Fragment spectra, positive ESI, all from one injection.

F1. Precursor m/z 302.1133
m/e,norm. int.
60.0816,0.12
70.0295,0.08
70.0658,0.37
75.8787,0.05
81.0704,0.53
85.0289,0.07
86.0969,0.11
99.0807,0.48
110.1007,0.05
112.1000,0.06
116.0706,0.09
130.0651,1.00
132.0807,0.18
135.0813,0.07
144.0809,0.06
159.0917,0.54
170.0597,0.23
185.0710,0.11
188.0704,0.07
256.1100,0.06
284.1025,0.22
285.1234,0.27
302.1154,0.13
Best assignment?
Formula only (level 4): C15H15N3O4, [M+H]+. Elutes at 4.9 min.
Peaks: 302.1154 C15H16N3O4+ (precursor); 284.1025 C15H14N3O3+; 256.1100 C14H14N3O2+; 188.0704 C11H10NO2+; 185.0710 C11H9N2O+; 170.0597 C11H8NO+; 159.0917 C10H11N2+; 144.0809 C10H10N+; 135.0813 C9H11O+; 132.0807 C9H10N+; 130.0651 C9H8N+; 116.0706 C5H10NO2+; 99.0807 C6H11O+; 85.0289 C4H5O2+; 81.0704 C6H9+; 70.0658 C4H8N+; 70.0295 C3H4NO+; 60.0816 C3H10N+

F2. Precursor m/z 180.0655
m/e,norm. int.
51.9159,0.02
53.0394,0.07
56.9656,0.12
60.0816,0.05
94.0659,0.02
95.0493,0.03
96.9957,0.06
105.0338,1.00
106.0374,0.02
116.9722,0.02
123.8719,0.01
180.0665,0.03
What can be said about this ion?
Ion formula C9H10NO3+; adduct and structure open. Likely class: Benzene and substituted derivatives. Elutes at 5.0 min.
Peaks: 180.0665 C9H10NO3+ (precursor); 105.0338 C7H5O+; 53.0394 C4H5+

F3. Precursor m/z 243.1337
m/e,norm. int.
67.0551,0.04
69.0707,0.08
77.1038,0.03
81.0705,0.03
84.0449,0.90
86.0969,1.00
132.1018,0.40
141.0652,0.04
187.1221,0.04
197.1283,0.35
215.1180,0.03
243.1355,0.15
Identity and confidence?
Ion formula C11H19N2O4+; adduct and structure open. Likely class: Carboxylic acids and derivatives. Elutes at 5.0 min.
Peaks: 243.1355 C11H19N2O4+ (precursor); 197.1283 C10H17N2O2+; 132.1018 C6H14NO2+; 86.0969 C5H12N+; 84.0449 C4H6NO+; 69.0707 C5H9+

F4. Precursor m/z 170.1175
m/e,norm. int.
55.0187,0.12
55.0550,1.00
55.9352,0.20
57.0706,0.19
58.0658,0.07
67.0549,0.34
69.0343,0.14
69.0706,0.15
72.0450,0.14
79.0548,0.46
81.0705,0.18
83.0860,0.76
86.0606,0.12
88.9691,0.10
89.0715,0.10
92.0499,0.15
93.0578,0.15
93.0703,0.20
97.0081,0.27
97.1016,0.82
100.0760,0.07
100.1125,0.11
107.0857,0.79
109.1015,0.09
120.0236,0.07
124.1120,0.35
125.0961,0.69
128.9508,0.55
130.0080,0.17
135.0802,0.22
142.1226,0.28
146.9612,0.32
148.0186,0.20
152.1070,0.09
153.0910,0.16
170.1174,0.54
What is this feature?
Ion formula C9H16NO2+; adduct and structure open. Elutes at 5.1 min.
Peaks: 170.1174 C9H16NO2+ (precursor); 153.0910 C9H13O2+; 152.1070 C9H14NO+; 142.1226 C8H16NO+; 135.0802 C9H11O+; 125.0961 C8H13O+; 124.1120 C8H14N+; 109.1015 C8H13+; 107.0857 C8H11+; 100.1125 C6H14N+; 100.0760 C5H10NO+; 97.1016 C7H13+; 93.0703 C7H9+; 93.0578 C6H7N+•; 92.0499 C6H6N+; 86.0606 C4H8NO+; 83.0860 C6H11+; 81.0705 C6H9+; 79.0548 C6H7+; 72.0450 C3H6NO+; 69.0706 C5H9+; 69.0343 C4H5O+; 67.0549 C5H7+; 58.0658 C3H8N+; 57.0706 C4H9+; 55.0550 C4H7+; 55.0187 C3H3O+
Possible structures (probability): 9-amino-9-oxononanoic acid, NC(=O)CCCCCCCC(=O)O as [M+H-H2O]+: 0.07; azecane-2,10-dione, O=C1CCCCCCCC(=O)N1 as [M+H]+: 0.06; not listed: 0.87

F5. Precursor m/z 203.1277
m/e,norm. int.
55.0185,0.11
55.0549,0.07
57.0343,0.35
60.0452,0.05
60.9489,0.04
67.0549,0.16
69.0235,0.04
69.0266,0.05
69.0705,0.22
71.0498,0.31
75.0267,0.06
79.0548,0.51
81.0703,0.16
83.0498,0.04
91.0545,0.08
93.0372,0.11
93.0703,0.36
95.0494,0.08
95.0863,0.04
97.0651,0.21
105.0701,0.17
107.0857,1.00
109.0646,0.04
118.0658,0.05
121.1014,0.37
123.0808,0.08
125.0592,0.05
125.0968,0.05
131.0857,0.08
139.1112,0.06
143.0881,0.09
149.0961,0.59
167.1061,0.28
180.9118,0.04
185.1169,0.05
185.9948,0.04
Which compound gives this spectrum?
C10H19O4+; most likely C10H18O4 as [M+H]+. No structure assigned. Elutes at 5.1 min.
Peaks: 185.1169 C10H17O3+; 167.1061 C10H15O2+; 149.0961 C10H13O+; 139.1112 C9H15O+; 131.0857 C10H11+; 125.0968 C8H13O+; 125.0592 C7H9O2+; 123.0808 C8H11O+; 121.1014 C9H13+; 109.0646 C7H9O+; 107.0857 C8H11+; 105.0701 C8H9+; 97.0651 C6H9O+; 95.0494 C6H7O+; 93.0703 C7H9+; 91.0545 C7H7+; 83.0498 C5H7O+; 81.0703 C6H9+; 79.0548 C6H7+; 71.0498 C4H7O+; 69.0705 C5H9+; 67.0549 C5H7+; 57.0343 C3H5O+; 55.0549 C4H7+; 55.0185 C3H3O+

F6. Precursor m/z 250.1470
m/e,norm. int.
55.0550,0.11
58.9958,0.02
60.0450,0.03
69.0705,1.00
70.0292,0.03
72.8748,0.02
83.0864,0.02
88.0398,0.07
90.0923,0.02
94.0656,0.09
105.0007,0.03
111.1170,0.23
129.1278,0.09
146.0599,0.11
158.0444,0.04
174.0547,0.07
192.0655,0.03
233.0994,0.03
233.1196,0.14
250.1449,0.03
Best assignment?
Ion formula C11H24NO3S+; adduct and structure open. Likely class: Carboxylic acids and derivatives. Elutes at 5.2 min.
Peaks: 250.1449 C11H24NO3S+ (precursor); 129.1278 C8H17O+; 111.1170 C8H15+; 94.0656 C6H8N+; 88.0398 C3H6NO2+; 69.0705 C5H9+; 55.0550 C4H7+

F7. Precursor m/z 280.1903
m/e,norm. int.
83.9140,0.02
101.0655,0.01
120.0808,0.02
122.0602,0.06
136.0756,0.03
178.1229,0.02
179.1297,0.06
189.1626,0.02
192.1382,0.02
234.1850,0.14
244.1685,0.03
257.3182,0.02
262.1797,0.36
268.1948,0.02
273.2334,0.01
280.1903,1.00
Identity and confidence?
C16H26NO3+; most likely C16H25NO3 as [M+H]+. No structure assigned. Elutes at 5.3 min.
Peaks: 280.1903 C16H26NO3+ (precursor); 262.1797 C16H24NO2+; 234.1850 C15H24NO+; 192.1382 C12H18NO+; 178.1229 C11H16NO+; 136.0756 C8H10NO+; 122.0602 C7H8NO+; 120.0808 C8H10N+

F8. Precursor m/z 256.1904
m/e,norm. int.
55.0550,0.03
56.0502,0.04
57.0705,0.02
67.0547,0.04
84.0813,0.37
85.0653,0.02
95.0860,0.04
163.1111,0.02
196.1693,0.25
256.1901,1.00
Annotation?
C14H26NO3+; most likely C14H25NO3 as [M+H]+. No structure assigned. Elutes at 5.4 min.
Peaks: 256.1901 C14H26NO3+ (precursor); 196.1693 C12H22NO+; 95.0860 C7H11+; 85.0653 C5H9O+; 84.0813 C5H10N+; 67.0547 C5H7+; 57.0705 C4H9+; 56.0502 C3H6N+; 55.0550 C4H7+
Possible structures for C14H25NO3 [M+H]+ (probability): 2-[1-(2-hydroxycycloheptyl)piperidin-2-yl]acetic acid, O=C(O)CC1CCCCN1C1CCCCCC1O: 0.24; not listed: 0.76

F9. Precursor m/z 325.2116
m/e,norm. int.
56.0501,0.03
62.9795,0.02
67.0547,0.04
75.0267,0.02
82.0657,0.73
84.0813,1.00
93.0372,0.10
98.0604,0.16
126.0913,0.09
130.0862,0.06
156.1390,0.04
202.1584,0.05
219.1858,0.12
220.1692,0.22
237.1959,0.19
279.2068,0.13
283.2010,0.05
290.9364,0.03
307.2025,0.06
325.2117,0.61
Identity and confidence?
Ion formula C17H29N2O4+; adduct and structure open. Likely class: Carboxylic acids and derivatives. Elutes at 5.6 min.
Peaks: 325.2117 C17H29N2O4+ (precursor); 307.2025 C17H27N2O3+; 283.2010 C15H27N2O3+; 279.2068 C16H27N2O2+; 237.1959 C14H25N2O+; 220.1692 C14H22NO+; 219.1858 C14H23N2+; 202.1584 C14H20N+; 130.0862 C6H12NO2+; 126.0913 C7H12NO+; 98.0604 C5H8NO+; 84.0813 C5H10N+; 82.0657 C5H8N+

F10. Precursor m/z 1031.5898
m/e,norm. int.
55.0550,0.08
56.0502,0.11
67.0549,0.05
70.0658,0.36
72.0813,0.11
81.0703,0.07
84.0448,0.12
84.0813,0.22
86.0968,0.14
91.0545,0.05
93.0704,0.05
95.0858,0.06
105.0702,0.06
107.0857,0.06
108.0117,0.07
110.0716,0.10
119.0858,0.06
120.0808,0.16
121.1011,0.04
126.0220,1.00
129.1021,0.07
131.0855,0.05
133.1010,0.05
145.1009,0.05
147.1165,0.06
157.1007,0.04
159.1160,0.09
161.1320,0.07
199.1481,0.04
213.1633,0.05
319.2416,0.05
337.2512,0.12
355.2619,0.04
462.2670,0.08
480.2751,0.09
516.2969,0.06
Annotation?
Ion formula C52H91N2O14S2+; adduct and structure open. Likely class: Steroids and steroid derivatives. Elutes at 5.7 min.
Peaks: 355.2619 C19H35N2O4+; 213.1633 C16H21+; 199.1481 C15H19+; 161.1320 C12H17+; 157.1007 C12H13+; 147.1165 C11H15+; 145.1009 C11H13+; 133.1010 C10H13+; 131.0855 C10H11+; 129.1021 C6H13N2O+; 126.0220 C2H8NO3S+; 121.1011 C9H13+; 120.0808 C8H10N+; 119.0858 C9H11+; 108.0117 C2H6NO2S+; 107.0857 C8H11+; 105.0702 C8H9+; 95.0858 C7H11+; 93.0704 C7H9+; 91.0545 C7H7+; 86.0968 C5H12N+; 84.0813 C5H10N+; 84.0448 C4H6NO+; 81.0703 C6H9+; 72.0813 C4H10N+; 70.0658 C4H8N+; 67.0549 C5H7+; 56.0502 C3H6N+; 55.0550 C4H7+
Possible structures for C26H45NO7S [2M+H]+ (probability): taurohyocholic acid, CC(CCC(=O)NCCS(=O)(=O)O)C1CCC2C3C(O)C(O)C4CC(O)CCC4(C)C3CCC12C: 0.30; not listed: 0.70

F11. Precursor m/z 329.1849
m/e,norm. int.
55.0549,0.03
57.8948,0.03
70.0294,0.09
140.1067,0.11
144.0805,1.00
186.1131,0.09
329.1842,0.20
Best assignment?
C19H25N2O3+; most likely C19H24N2O3 as [M+H]+. No structure assigned. Elutes at 6.0 min.
Peaks: 329.1842 C19H25N2O3+ (precursor); 186.1131 C9H16NO3+; 144.0805 C10H10N+; 140.1067 C8H14NO+; 70.0294 C3H4NO+

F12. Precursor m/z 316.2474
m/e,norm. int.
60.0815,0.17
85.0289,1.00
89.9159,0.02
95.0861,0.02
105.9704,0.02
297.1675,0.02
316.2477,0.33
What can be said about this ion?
Ion formula C17H34NO4+; adduct and structure open. Likely class: Fatty Acyls. Elutes at 6.3 min.
Peaks: 316.2477 C17H34NO4+ (precursor); 85.0289 C4H5O2+; 60.0815 C3H10N+

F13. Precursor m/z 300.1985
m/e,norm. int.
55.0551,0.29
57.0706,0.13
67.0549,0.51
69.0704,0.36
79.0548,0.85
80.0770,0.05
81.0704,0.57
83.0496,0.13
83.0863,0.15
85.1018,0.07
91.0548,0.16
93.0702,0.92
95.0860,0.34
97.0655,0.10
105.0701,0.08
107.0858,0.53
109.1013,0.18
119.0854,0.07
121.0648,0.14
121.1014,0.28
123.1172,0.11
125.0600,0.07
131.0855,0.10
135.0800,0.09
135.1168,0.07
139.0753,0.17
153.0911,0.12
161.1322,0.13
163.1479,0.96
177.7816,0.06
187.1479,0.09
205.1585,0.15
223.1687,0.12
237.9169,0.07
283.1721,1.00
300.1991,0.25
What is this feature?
Ion formula C16H30NO2S+; adduct and structure open. Elutes at 6.5 min.
Peaks: 300.1991 C16H30NO2S+ (precursor); 283.1721 C16H27O2S+; 223.1687 C14H23O2+; 205.1585 C14H21O+; 187.1479 C14H19+; 163.1479 C12H19+; 161.1322 C12H17+; 153.0911 C9H13O2+; 139.0753 C8H11O2+; 135.1168 C10H15+; 135.0800 C9H11O+; 131.0855 C10H11+; 125.0600 C7H9O2+; 123.1172 C9H15+; 121.1014 C9H13+; 121.0648 C8H9O+; 119.0854 C9H11+; 109.1013 C8H13+; 107.0858 C8H11+; 105.0701 C8H9+; 97.0655 C6H9O+; 95.0860 C7H11+; 93.0702 C7H9+; 91.0548 C7H7+; 85.1018 C6H13+; 83.0863 C6H11+; 83.0496 C5H7O+; 81.0704 C6H9+; 79.0548 C6H7+; 69.0704 C5H9+; 67.0549 C5H7+; 57.0706 C4H9+; 55.0551 C4H7+

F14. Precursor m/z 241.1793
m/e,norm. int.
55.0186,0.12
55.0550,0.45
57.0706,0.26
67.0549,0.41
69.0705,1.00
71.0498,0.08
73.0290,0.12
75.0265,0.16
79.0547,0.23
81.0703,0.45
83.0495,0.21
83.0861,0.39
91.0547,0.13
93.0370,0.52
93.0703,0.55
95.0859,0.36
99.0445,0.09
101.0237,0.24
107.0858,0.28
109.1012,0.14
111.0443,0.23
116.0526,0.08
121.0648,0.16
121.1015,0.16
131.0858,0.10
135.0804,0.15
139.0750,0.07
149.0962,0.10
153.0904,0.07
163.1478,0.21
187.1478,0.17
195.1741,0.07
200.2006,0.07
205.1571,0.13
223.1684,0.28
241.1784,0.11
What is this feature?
Ion formula C14H25O3+; adduct and structure open. Elutes at 6.6 min.
Peaks: 241.1784 C14H25O3+ (precursor); 195.1741 C13H23O+; 187.1478 C14H19+; 163.1478 C12H19+; 139.0750 C8H11O2+; 131.0858 C10H11+; 121.1015 C9H13+; 121.0648 C8H9O+; 111.0443 C6H7O2+; 109.1012 C8H13+; 107.0858 C8H11+; 101.0237 C4H5O3+; 99.0445 C5H7O2+; 95.0859 C7H11+; 93.0703 C7H9+; 91.0547 C7H7+; 83.0861 C6H11+; 83.0495 C5H7O+; 81.0703 C6H9+; 79.0547 C6H7+; 73.0290 C3H5O2+; 71.0498 C4H7O+; 69.0705 C5H9+; 67.0549 C5H7+; 57.0706 C4H9+; 55.0550 C4H7+; 55.0186 C3H3O+

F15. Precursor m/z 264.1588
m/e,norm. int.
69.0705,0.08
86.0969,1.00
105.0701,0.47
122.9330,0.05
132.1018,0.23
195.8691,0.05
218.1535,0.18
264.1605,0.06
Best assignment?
C15H22NO3+; most likely C15H21NO3 as [M+H]+. No structure assigned. Likely class: Carboxylic acids and derivatives. Elutes at 6.8 min.
Peaks: 264.1605 C15H22NO3+ (precursor); 218.1535 C14H20NO+; 132.1018 C6H14NO2+; 105.0701 C8H9+; 86.0969 C5H12N+; 69.0705 C5H9+

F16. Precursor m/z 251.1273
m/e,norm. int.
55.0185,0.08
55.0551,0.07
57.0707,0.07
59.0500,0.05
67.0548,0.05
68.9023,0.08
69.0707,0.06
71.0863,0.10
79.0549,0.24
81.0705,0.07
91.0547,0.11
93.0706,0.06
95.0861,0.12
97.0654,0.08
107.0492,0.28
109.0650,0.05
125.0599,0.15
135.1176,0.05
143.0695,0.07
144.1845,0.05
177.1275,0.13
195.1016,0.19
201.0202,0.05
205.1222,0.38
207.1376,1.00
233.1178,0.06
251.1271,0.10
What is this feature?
Ion formula C14H19O4+; adduct and structure open. Elutes at 8.0 min.
Peaks: 251.1271 C14H19O4+ (precursor); 233.1178 C14H17O3+; 207.1376 C13H19O2+; 205.1222 C13H17O2+; 195.1016 C11H15O3+; 177.1275 C12H17O+; 135.1176 C10H15+; 125.0599 C7H9O2+; 109.0650 C7H9O+; 107.0492 C7H7O+; 97.0654 C6H9O+; 95.0861 C7H11+; 93.0706 C7H9+; 91.0547 C7H7+; 81.0705 C6H9+; 79.0549 C6H7+; 71.0863 C5H11+; 69.0707 C5H9+; 67.0548 C5H7+; 59.0500 C3H7O+; 57.0707 C4H9+; 55.0551 C4H7+; 55.0185 C3H3O+

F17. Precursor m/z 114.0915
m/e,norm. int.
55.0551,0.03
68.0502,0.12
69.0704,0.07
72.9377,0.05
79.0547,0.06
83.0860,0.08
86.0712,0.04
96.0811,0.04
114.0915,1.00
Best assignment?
Ion formula C6H12NO+; adduct and structure open. Elutes at 8.0 min.
Peaks: 114.0915 C6H12NO+ (precursor); 96.0811 C6H10N+; 79.0547 C6H7+; 69.0704 C5H9+; 68.0502 C4H6N+; 55.0551 C4H7+

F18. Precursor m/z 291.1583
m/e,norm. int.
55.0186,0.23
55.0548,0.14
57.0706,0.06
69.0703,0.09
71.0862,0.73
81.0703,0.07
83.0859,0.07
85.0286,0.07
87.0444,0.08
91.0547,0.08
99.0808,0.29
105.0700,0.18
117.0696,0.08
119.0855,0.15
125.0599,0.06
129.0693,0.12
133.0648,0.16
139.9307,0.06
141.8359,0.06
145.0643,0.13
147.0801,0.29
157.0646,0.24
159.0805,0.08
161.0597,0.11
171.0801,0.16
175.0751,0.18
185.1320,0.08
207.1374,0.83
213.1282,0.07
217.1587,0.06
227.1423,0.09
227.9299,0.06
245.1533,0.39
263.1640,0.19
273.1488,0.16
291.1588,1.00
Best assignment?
Ion formula C17H23O4+; adduct and structure open. Elutes at 8.5 min.
Peaks: 291.1588 C17H23O4+ (precursor); 273.1488 C17H21O3+; 263.1640 C16H23O3+; 245.1533 C16H21O2+; 227.1423 C16H19O+; 217.1587 C15H21O+; 213.1282 C15H17O+; 207.1374 C13H19O2+; 185.1320 C14H17+; 175.0751 C11H11O2+; 171.0801 C12H11O+; 161.0597 C10H9O2+; 159.0805 C11H11O+; 157.0646 C11H9O+; 147.0801 C10H11O+; 145.0643 C10H9O+; 133.0648 C9H9O+; 129.0693 C10H9+; 125.0599 C7H9O2+; 119.0855 C9H11+; 117.0696 C9H9+; 105.0700 C8H9+; 99.0808 C6H11O+; 91.0547 C7H7+; 87.0444 C4H7O2+; 85.0286 C4H5O2+; 83.0859 C6H11+; 81.0703 C6H9+; 71.0862 C5H11+; 69.0703 C5H9+; 57.0706 C4H9+; 55.0548 C4H7+; 55.0186 C3H3O+

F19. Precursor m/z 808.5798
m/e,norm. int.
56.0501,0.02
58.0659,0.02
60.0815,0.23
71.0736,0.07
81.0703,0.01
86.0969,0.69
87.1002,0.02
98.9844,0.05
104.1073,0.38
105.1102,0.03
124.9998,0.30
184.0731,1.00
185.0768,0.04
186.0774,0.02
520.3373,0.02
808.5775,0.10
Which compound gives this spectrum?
[M+H]+ of PC 38:5, C46H82NO8P (rule-based lipid annotation). Elutes at 10.2 min.
Peaks: 808.5775 C46H83NO8P+ (precursor); 184.0731 C5H15NO4P+; 124.9998 C2H6O4P+; 104.1073 C5H14NO+; 98.9844 H4O4P+; 86.0969 C5H12N+; 60.0815 C3H10N+

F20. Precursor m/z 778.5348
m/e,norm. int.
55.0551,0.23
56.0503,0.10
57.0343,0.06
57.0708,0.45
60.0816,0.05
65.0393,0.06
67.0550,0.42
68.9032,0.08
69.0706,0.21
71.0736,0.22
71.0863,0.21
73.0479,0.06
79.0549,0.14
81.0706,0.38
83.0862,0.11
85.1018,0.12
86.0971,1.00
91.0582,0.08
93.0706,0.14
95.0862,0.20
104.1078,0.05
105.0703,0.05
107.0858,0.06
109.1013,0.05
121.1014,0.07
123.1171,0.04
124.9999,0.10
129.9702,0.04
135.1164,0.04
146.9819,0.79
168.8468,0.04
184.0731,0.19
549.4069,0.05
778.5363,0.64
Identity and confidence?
[M+Na]+ of PC 34:3, C42H78NO8P. Elutes at 14.1 min.
Peaks: 778.5363 C42H78NNaO8P+ (precursor); 146.9819 C2H5NaO4P+; 135.1164 C10H15+; 123.1171 C9H15+; 121.1014 C9H13+; 109.1013 C8H13+; 107.0858 C8H11+; 105.0703 C8H9+; 104.1078 C5H14NO+; 95.0862 C7H11+; 93.0706 C7H9+; 86.0971 C5H12N+; 85.1018 C6H13+; 83.0862 C6H11+; 81.0706 C6H9+; 79.0549 C6H7+; 71.0863 C5H11+; 69.0706 C5H9+; 67.0550 C5H7+; 65.0393 C5H5+; 60.0816 C3H10N+; 57.0708 C4H9+; 57.0343 C3H5O+; 56.0503 C3H6N+; 55.0551 C4H7+

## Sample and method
Species: Mus musculus
MS platform: Q Exactive
Preparation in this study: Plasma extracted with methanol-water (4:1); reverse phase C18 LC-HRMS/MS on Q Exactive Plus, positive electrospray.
Run details: strain: C57Bl/6j; method: C18 positive, Q Exactive Plus; material: blood plasma; treatment: antibiotics; extract: methanol-water (4:1); health: healthy
Study: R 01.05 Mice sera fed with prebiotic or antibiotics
Tags: C57Bl/6, Mice, plasma
Accession: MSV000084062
